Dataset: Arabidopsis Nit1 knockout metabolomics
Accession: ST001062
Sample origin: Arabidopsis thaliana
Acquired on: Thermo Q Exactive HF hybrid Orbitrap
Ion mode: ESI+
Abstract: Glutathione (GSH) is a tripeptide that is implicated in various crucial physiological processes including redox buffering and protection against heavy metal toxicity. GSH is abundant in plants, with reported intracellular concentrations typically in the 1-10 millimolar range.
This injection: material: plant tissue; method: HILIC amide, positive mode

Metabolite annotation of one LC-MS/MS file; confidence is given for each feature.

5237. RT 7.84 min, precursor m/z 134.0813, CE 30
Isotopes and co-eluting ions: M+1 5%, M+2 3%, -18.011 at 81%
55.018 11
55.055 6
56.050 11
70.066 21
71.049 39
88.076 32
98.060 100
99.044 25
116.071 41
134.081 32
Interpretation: Likely formula C5H11NO3 ([M+H]+, ion C5H12NO3+). Likely class: Carboxylic acids and derivatives. Estimated probability 0.99.
Candidates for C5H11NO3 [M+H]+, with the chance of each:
- 5-amino-4-hydroxypentanoic acid, NCC(O)CCC(=O)O 9%
- 4-amino-5-hydroxypentanoic acid, NC(CO)CCC(=O)O 5%
- none of these 86%
Peak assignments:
- m/z 134.081 C5H12NO3+ precursor
- m/z 116.071 C5H10NO2+
- m/z 99.044 C5H7O2+
- m/z 98.060 C5H8NO+
- m/z 88.076 C4H10NO+
- m/z 71.049 C4H7O+
- m/z 70.066 C4H8N+
- m/z 56.050 C3H6N+
- m/z 55.055 C4H7+
- m/z 55.018 C3H3O+

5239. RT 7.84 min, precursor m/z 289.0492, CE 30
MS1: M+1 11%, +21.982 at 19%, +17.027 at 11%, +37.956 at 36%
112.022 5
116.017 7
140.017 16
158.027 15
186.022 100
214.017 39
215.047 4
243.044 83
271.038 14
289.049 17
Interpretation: Likely formula C10H12N2O6S ([M+H]+, ion C10H13N2O6S+). Likely class: Carboxylic acids and derivatives. Estimated probability 0.91.
Peak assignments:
- m/z 289.049 C10H13N2O6S+ precursor
- m/z 271.038 C10H11N2O5S+
- m/z 243.044 C9H11N2O4S+
- m/z 214.017 C8H8NO4S+
- m/z 186.022 C7H8NO3S+
- m/z 158.027 C6H8NO2S+
- m/z 140.017 C6H6NOS+
- m/z 116.017 C4H6NOS+
- m/z 112.022 C5H6NS+

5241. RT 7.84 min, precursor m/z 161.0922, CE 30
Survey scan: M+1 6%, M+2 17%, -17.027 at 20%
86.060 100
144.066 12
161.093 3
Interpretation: Likely formula C6H12N2O3 ([M+H]+, ion C6H13N2O3+). Likely class: Carboxylic acids and derivatives. Estimated probability 0.99.
Peak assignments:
- m/z 161.093 C6H13N2O3+ precursor
- m/z 144.066 C6H10NO3+
- m/z 86.060 C4H8NO+

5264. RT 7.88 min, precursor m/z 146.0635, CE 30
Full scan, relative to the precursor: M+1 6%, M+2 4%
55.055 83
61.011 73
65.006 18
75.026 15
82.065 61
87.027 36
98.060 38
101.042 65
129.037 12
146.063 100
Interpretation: The ion is C6H12NOS+. Likely class: Sulfoxides. Estimated probability 1.00.
Peak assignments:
- m/z 146.063 C6H12NOS+ precursor
- m/z 129.037 C6H9OS+
- m/z 101.042 C5H9S+
- m/z 98.060 C5H8NO+
- m/z 87.027 C4H7S+
- m/z 82.065 C5H8N+
- m/z 75.026 C3H7S+
- m/z 65.006 CH5OS+
- m/z 61.011 C2H5S+
- m/z 55.055 C4H7+

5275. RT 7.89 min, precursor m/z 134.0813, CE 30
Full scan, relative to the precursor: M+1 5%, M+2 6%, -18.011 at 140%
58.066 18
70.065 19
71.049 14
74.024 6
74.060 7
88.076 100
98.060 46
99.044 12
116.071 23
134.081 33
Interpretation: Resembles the [M+H]+ spectrum of 2-Amino-4-ethoxy-3-hydroxybutanoic acid (CCOCC(O)C(N)C(=O)O, m/z 164.0917); the precursor differs by -CH2O. Ion C5H12NO3+, neutral C5H11NO3. The scaffold is a hypothesis.
Peak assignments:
- m/z 134.081 C5H12NO3+ precursor
- m/z 116.071 C5H10NO2+
- m/z 99.044 C5H7O2+
- m/z 98.060 C5H8NO+
- m/z 88.076 C4H10NO+
- m/z 74.060 C3H8NO+
- m/z 74.024 C2H4NO2+
- m/z 71.049 C4H7O+
- m/z 70.065 C4H8N+
- m/z 58.066 C3H8N+
